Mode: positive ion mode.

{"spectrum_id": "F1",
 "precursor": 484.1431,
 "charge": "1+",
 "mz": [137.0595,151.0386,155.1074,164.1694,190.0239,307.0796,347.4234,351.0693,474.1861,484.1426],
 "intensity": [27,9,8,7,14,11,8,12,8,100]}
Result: Unassigned. Retention time: 111 s.

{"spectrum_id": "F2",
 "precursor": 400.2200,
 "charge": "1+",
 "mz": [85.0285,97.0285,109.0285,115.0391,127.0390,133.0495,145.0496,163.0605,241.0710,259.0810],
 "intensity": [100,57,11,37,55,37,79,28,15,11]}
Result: Likely formula C16H30O10 ([M+NH4]+, ion C16H34NO10+). Class: Fatty Acyls. Retention time: 112 s.
Structure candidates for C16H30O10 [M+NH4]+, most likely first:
  CC(C)CCOC1OC(COC2OCC(O)C(O)C2O)C(O)C(O)C1O: 0.13
  CCCCCOC1OC(COC2OCC(O)C(O)C2O)C(O)C(O)C1O (in silico): 0.07
  not listed: 0.80

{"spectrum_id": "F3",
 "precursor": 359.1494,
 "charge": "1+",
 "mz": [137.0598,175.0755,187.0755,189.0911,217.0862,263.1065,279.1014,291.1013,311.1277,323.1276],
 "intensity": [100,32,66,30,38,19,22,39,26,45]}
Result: The precursor loses H4O2 (two waters) to 323.1276. Neutral formula C20H22O6 ([M+H]+); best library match pinoresinol, SMILES COc1cc(C2OCC3C(c4ccc(O)c(OC)c4)OCC23)ccc1O. Belongs to Furanoid lignans. Retention time: 114 s.

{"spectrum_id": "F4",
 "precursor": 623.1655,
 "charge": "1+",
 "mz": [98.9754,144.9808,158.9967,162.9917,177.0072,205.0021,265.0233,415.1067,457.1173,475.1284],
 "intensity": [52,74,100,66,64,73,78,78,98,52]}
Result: No annotation. Retention time: 114 s.

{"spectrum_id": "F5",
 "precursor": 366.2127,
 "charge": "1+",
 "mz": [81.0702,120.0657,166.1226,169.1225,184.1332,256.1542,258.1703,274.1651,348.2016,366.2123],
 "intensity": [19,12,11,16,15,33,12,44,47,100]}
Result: The ion is C16H32NO8+. Retention time: 117 s.

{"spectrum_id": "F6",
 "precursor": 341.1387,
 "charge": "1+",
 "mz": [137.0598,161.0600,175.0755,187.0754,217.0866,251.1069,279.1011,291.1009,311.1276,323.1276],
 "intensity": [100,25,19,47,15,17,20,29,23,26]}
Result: Peaks explained: 323.1276 C20H19O4+, 311.1276 C19H19O4+, 291.1009 C19H15O3+, 187.0754 C12H11O2+, 161.0600 C10H9O2+, 137.0598 C8H9O2+. The ion is C20H21O5+. Retention time: 118 s.

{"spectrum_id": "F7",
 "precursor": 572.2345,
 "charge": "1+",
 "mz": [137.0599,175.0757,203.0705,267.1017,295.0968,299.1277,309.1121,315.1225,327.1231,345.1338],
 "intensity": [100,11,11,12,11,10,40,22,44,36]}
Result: Fragment formulas: 345.1338 C19H21O6+, 315.1225 C18H19O5+, 309.1121 C19H17O4+, 137.0599 C8H9O2+. Likely formula C26H34O13 ([M+NH4]+, ion C26H38NO13+). Retention time: 127 s.
Structure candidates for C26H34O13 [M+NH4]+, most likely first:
  COc1cc(C2OCC(O)(Cc3ccc(OC4OC(CO)C(O)C(O)C4O)c(OC)c3)C2(O)CO)ccc1O: 0.06
  COc1cc(CC2(O)COC(c3ccc(OC4OC(CO)C(O)C(O)C4O)c(OC)c3)C2(O)CO)ccc1O: 0.04
  not listed: 0.90

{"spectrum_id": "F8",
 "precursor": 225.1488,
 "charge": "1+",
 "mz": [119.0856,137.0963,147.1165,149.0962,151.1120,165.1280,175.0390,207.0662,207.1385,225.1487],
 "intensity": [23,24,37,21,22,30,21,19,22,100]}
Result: Peaks explained: 207.1385 C13H19O2+, 165.1280 C11H17O+, 151.1120 C10H15O+, 147.1165 C11H15+, 137.0963 C9H13O+, 119.0856 C9H11+. The ion is C13H21O3+. Retention time: 128 s.

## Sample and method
Sample origin: Cucumis melo
Instrument: Q Exactive
Run details: treatment: Pseudomonas 1606 and 3610 together; material: stem 1
Dataset: bacterized plants
